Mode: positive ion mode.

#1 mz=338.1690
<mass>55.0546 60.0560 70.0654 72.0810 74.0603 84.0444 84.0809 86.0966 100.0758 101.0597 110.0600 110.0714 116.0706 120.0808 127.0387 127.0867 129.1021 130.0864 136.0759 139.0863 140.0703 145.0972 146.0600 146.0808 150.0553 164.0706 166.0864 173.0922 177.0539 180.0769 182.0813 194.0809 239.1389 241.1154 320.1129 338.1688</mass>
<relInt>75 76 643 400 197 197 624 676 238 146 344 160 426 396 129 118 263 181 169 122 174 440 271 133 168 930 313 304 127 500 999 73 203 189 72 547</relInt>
<ann>"C4H7+" "" "C4H8N+" "C4H10N+" "C3H8NO+" "C4H6NO+" "C5H10N+" "C5H12N+" "C5H10NO+" "C5H9O2+" "C6H8NO+" "C5H8N3+" "C5H10NO2+" "C8H10N+" "C6H7O3+" "C6H11N2O+" "C6H13N2O+" "C6H12NO2+" "C8H10NO+" "C7H11N2O+" "C7H10NO2+" "C6H13N2O2+" "C9H8NO+" "C6H12NO3+" "C8H8NO2+" "C9H10NO2+" "C9H12NO2+" "C7H13N2O3+" "C10H9O3+" "C8H10N3O2+" "C9H12NO3+" "C10H12NO3+" "C12H19N2O3+ (loss of C4H5NO2)" "" "" "C16H24N3O5+ (precursor)"</ann>
ID: Likely formula C16H23N3O5 ([M+H]+, ion C16H24N3O5+). It comes off at 1.5 min.

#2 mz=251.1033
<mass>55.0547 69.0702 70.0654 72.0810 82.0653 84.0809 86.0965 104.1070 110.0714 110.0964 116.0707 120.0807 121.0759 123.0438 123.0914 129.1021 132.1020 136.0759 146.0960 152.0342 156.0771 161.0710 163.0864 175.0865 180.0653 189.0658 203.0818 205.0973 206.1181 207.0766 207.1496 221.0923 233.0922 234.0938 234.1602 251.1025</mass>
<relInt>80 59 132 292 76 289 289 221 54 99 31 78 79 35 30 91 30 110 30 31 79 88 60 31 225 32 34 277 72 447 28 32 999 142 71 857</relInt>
<ann>"C4H7+" "C5H9+" "C4H8N+" "C4H10N+" "C5H8N+" "C5H10N+" "" "" "" "C7H12N+" "" "C8H10N+" "C7H9N2+" "" "" "" "" "C8H10NO+" "" "" "" "C9H9N2O+ (loss of C3H6O3)" "C9H11N2O+ (loss of C3H4O3)" "" "C9H10NO3+ (loss of C3H5NO)" "" "" "C11H13N2O2+ (loss of CH2O2)" "" "C10H11N2O3+ (loss of C2H4O)" "" "" "C12H13N2O3+ (loss of H2O)" "" "" "C12H15N2O4+ (precursor)"</ann>
ID: Ion formula C12H15N2O4+; adduct and structure open. It comes off at 1.4 min.

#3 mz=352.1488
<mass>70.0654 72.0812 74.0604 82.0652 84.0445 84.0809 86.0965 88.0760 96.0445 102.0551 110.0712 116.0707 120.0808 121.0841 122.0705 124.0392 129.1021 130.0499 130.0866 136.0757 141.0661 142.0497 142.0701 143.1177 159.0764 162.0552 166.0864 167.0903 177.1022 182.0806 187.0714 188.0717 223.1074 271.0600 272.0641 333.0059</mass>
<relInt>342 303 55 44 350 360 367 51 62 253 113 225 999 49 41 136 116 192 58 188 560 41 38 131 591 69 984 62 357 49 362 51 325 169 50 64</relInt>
<ann>"C4H8N+" "C4H10N+" "C3H8NO+" "" "C4H6NO+" "C5H10N+" "C5H12N+" "" "C5H6NO+" "C4H8NO2+" "C5H8N3+" "C5H10NO2+" "C8H10N+" "" "" "C6H6NO2+" "C6H13N2O+" "C5H8NO3+" "" "C8H10NO+" "C6H9N2O2+" "" "" "C7H15N2O+" "C6H11N2O3+" "" "C9H12NO2+" "" "" "" "C7H11N2O4+" "C11H10NO2+" "C11H15N2O3+" "" "" ""</ann>
ID: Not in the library, but it fragments like Glu-Val-Phe (CC(C)C(NC(=O)C(N)CCC(=O)O)C(=O)NC(Cc1ccccc1)C(=O)O) offset by -42.0470 = -C3H6. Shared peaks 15, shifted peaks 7. Ion C16H22N3O6+, neutral C16H21N3O6. The link is tentative. It comes off at 1.3 min.

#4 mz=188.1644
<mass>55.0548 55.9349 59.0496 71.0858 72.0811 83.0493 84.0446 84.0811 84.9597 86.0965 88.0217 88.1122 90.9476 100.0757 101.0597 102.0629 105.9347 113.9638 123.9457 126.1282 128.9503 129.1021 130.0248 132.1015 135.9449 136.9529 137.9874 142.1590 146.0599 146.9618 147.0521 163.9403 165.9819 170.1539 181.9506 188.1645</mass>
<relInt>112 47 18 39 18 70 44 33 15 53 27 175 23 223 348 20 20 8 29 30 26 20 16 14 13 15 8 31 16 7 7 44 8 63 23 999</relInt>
<ann>"C4H7+" "" "C3H7O+" "C5H11+" "C4H10N+" "C5H7O+" "C4H6NO+" "C5H10N+" "" "C5H12N+" "" "C5H14N+" "" "C5H10NO+ (loss of C5H12O)" "C5H9O2+ (loss of C5H13N)" "" "" "" "" "C8H16N+ (loss of C2H6O2)" "" "" "" "C6H14NO2+ (loss of C4H8)" "" "" "" "C9H20N+ (loss of CH2O2)" "" "" "" "" "" "C10H20NO+ (loss of H2O)" "" "C10H22NO2+ (precursor)"</ann>
ID: Likely formula C10H21NO2 ([M+H]+, ion C10H22NO2+). It comes off at 1.4 min.

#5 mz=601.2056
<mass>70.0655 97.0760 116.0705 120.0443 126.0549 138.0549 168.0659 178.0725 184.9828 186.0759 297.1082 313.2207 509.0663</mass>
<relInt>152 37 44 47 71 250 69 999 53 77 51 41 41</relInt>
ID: Not annotated. It comes off at 1.4 min.

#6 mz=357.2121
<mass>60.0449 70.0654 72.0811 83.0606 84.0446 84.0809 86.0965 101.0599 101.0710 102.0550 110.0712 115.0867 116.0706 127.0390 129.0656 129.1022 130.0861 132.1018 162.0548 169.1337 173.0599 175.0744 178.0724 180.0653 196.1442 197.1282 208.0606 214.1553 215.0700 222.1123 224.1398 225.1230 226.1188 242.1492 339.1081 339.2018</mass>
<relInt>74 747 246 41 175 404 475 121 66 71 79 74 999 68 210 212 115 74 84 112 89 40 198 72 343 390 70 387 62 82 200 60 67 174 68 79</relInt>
<ann>"C2H6NO+" "C4H8N+" "C4H10N+" "C4H7N2+" "C4H6NO+" "C5H10N+" "C5H12N+" "C5H9O2+" "C4H9N2O+" "C4H8NO2+" "C5H8N3+" "C5H11N2O+" "C5H10NO2+" "C6H7O3+" "C5H9N2O2+" "C6H13N2O+" "C6H12NO2+" "C6H14NO2+" "C9H8NO2+" "C9H17N2O+" "C11H9O2+" "" "" "C9H10NO3+" "C10H18N3O+" "C10H17N2O2+" "" "C10H20N3O2+" "" "C12H16NO3+" "C11H18N3O2+" "C11H17N2O3+" "C10H16N3O3+" "C11H20N3O3+" "" "C16H27N4O4+ (loss of H2O)"</ann>
ID: Likely formula C16H28N4O5 ([M+H]+, ion C16H29N4O5+). Likely class: Carboxylic acids and derivatives. It comes off at 1.5 min.
Structure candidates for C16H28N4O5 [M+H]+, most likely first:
Gln-Ile-Pro, CCC(C)C(NC(=O)C(N)CCC(N)=O)C(=O)N1CCCC1C(=O)O, p=0.14
Gln-Leu-Pro, CC(C)CC(NC(=O)C(N)CCC(N)=O)C(=O)N1CCCC1C(=O)O, p=0.08
other, p=0.78

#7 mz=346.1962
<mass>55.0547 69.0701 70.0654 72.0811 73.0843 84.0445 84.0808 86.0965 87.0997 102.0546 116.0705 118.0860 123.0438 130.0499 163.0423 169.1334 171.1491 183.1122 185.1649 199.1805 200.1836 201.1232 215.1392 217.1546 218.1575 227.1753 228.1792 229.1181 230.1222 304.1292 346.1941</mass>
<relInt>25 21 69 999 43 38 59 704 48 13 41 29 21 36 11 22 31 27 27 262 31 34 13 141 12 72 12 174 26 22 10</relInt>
<ann>"" "" "C4H8N+" "C4H10N+" "" "" "C5H10N+" "C5H12N+" "" "" "C5H10NO2+" "" "" "" "" "" "" "" "" "C11H23N2O+" "" "" "" "C10H21N2O3+" "" "C12H23N2O2+" "" "C10H17N2O4+" "" "" "C15H28N3O6+ (precursor)"</ann>
ID: Likely formula C15H27N3O6 ([M+H]+, ion C15H28N3O6+). It comes off at 1.3 min.

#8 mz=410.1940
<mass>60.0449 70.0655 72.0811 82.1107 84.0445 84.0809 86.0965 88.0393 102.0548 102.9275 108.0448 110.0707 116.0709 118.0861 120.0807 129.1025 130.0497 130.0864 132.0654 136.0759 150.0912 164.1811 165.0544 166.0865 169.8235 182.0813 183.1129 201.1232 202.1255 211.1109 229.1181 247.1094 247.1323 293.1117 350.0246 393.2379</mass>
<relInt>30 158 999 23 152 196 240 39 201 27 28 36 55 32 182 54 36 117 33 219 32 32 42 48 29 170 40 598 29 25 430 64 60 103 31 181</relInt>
<ann>"" "C4H8N+" "C4H10N+" "" "C4H6NO+" "C5H10N+" "C5H12N+" "" "C4H8NO2+" "" "" "" "C5H10NO2+" "" "C8H10N+" "C6H13N2O+" "" "C6H12NO2+" "" "C8H10NO+" "" "" "C9H9O3+" "C9H12NO2+" "" "C9H12NO3+" "" "C9H17N2O3+" "" "" "C10H17N2O4+" "C13H15N2O3+" "C15H19O3+" "C14H17N2O5+" "" ""</ann>
ID: Likely formula C19H27N3O7 ([M+H]+, ion C19H28N3O7+). It comes off at 1.3 min.
Structure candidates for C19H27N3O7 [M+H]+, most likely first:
Val-Glu-Tyr, CC(C)C(N)C(=O)NC(CCC(=O)O)C(=O)NC(Cc1ccc(O)cc1)C(=O)O, p=0.48
Glu-Val-Tyr, CC(C)C(NC(=O)C(N)CCC(=O)O)C(=O)NC(Cc1ccc(O)cc1)C(=O)O, p=0.08
other, p=0.44

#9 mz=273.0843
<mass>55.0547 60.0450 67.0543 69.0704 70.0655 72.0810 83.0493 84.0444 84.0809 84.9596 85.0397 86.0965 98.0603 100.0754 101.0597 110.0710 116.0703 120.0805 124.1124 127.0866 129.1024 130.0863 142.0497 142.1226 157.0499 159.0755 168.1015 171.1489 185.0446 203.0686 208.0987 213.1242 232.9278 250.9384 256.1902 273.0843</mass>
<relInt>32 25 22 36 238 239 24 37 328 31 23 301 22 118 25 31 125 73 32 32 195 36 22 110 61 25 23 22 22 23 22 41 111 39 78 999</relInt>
<ann>"C4H7+" "C2H6NO+" "C5H7+" "C5H9+" "C4H8N+" "C4H10N+" "C5H7O+" "C4H6NO+" "C5H10N+" "" "C3H5N2O+" "" "C5H8NO+" "C5H10NO+" "C5H9O2+" "" "C5H10NO2+" "C8H10N+" "" "C6H11N2O+" "" "C6H12NO2+" "C6H8NO3+" "" "C7H9O4+" "C6H11N2O3+" "C9H14NO2+" "" "" "C10H12NaO3+ (loss of C2H2N2O)" "" "" "" "" "" "C12H14N2NaO4+ (precursor)"</ann>
ID: Ion formula C12H14N2NaO4+; adduct and structure open. This ion alone may not settle the call. It comes off at 1.4 min.

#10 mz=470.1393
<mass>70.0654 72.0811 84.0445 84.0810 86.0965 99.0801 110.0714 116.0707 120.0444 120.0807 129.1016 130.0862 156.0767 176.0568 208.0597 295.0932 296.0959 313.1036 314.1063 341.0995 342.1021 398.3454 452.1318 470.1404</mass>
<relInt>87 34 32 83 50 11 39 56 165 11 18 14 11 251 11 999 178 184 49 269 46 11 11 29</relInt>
<ann>"C4H8N+" "" "" "C5H10N+" "C5H12N+" "" "" "C5H10NO2+" "C7H6NO+" "" "" "" "" "C7H6N5O+" "" "" "" "" "" "C15H13N6O4+" "" "" "" "C20H20N7O7+ (precursor)"</ann>
ID: Likely formula C20H19N7O7 ([M+H]+, ion C20H20N7O7+). It comes off at 1.5 min.
Structure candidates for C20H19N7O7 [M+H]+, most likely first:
N=c1nc(O)c2nc(CN(C=O)c3ccc(C(=O)NC(CCC(=O)O)C(=O)O)cc3)cnc2[nH]1, p=0.45
other, p=0.55

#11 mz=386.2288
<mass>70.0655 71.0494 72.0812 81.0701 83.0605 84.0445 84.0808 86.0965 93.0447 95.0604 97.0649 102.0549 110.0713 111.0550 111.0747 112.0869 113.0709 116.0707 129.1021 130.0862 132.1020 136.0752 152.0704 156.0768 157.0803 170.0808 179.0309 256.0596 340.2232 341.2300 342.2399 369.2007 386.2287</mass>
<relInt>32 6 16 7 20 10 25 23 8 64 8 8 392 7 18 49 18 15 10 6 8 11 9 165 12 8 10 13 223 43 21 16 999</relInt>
<ann>"" "" "" "" "C4H7N2+" "" "" "" "C5H5N2+" "C5H7N2+" "" "" "C5H8N3+" "" "" "C5H10N3+" "" "" "" "" "" "" "" "C6H10N3O2+" "" "" "" "" "C17H30N3O4+ (loss of CH2O2)" "" "C17H32N3O4+ (loss of CO2)" "" "C18H32N3O6+ (precursor)"</ann>
ID: Level 3: related to the [M+H]+ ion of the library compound, CCCCCC(C)NC(Cc1cnc[nH]1)C(=O)O, with +C5H8O4 (+132.0423 Da). 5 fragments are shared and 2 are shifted. Ion C18H32N3O6+, neutral C18H31N3O6. The link is tentative. It comes off at 1.5 min.

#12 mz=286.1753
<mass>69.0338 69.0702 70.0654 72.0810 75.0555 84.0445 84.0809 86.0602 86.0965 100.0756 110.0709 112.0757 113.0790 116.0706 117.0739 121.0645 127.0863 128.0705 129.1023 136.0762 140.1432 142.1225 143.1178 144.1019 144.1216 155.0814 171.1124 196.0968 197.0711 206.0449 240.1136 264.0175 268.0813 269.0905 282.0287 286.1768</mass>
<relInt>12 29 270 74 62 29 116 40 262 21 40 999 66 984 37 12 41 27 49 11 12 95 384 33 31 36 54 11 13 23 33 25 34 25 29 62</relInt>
<ann>"" "" "C4H8N+" "C4H10N+" "C2H7N2O+" "" "C5H10N+" "C4H8NO+" "C5H12N+" "" "C5H8N3+" "C6H10NO+" "" "C5H10NO2+" "" "" "C6H11N2O+" "" "C6H13N2O+" "" "" "C8H16NO+" "C7H15N2O+" "" "" "" "C8H15N2O2+" "" "" "" "" "" "" "" "" "C13H24N3O4+ (precursor)"</ann>
ID: Likely formula C13H23N3O4 ([M+H]+, ion C13H24N3O4+). It comes off at 1.5 min.
Structure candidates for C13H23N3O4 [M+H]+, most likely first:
Gly-Ile-Pro, CCC(C)C(NC(=O)CN)C(=O)N1CCCC1C(=O)O, p=0.08
Gly-Leu-Pro, CC(C)CC(NC(=O)CN)C(=O)N1CCCC1C(=O)O, p=0.05
other, p=0.87

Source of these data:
Species: Mus musculus
Acquired on: Q Exactive
Preparation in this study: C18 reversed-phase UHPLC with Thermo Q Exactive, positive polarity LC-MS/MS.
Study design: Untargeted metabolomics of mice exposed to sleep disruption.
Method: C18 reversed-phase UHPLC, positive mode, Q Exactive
Strain: C57BL/6N
Treatment: sleep disruption (group not specified)
Project: ONR MouseStudy
MassIVE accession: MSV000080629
